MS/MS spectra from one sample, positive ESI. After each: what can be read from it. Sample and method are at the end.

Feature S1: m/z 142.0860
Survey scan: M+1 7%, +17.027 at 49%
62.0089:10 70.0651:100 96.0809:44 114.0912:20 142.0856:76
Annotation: Fragments: 114.0912 C6H12NO+, 96.0809 C6H10N+, 70.0651 C4H8N+. The ion is C7H12NO2+. Estimated probability 1.00. Retention time: 0.2 min. Energy setting: 50.
Ranked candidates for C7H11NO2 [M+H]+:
- CC1OC(=O)C2CCCN12, p=0.14
- something else, p=0.86

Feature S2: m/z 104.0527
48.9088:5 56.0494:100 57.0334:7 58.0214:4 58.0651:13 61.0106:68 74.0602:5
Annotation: The ion is C4H10NS+. Possibly formed in the source. Estimated probability 1.00. Retention time: 0.2 min. Energy setting: 50.

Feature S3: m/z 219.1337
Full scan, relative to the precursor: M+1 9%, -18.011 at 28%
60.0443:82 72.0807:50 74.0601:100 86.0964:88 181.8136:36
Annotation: Likely formula C9H18N2O4 ([M+H]+, ion C9H19N2O4+). Class: Carboxylic acids and derivatives. Estimated probability 0.99. Retention time: 0.2 min. Energy setting: 50.
Ranked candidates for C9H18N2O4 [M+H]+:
- Leu-Ser, CC(C)CC(N)C(=O)NC(CO)C(=O)O, p=0.05
- Serylleucine, CC(C)CC(NC(=O)C(N)CO)C(=O)O, p=0.05
- something else, p=0.90

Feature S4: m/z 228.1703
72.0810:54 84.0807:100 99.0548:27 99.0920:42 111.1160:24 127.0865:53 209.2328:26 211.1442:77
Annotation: Fragment formulas: 211.1442 C11H19N2O2+, 127.0865 C6H11N2O+, 99.0920 C5H11N2+, 99.0548 C4H7N2O+, 84.0807 C5H10N+, 72.0810 C4H10N+. The ion is C11H22N3O2+. Estimated probability 0.97. Retention time: 0.2 min. Energy setting: 50.

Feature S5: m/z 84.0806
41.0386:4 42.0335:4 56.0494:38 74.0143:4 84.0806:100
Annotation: The ion is C5H10N+. Estimated probability 0.99. Retention time: 0.2 min. Energy setting: 50.

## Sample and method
Species: Escherichia coli
Acquired on: Thermo Orbitrap Exploris 240
Treatment: untreated growth control
Strain: clinical isolate
Time: 2 h
Material: culture supernatant
Sample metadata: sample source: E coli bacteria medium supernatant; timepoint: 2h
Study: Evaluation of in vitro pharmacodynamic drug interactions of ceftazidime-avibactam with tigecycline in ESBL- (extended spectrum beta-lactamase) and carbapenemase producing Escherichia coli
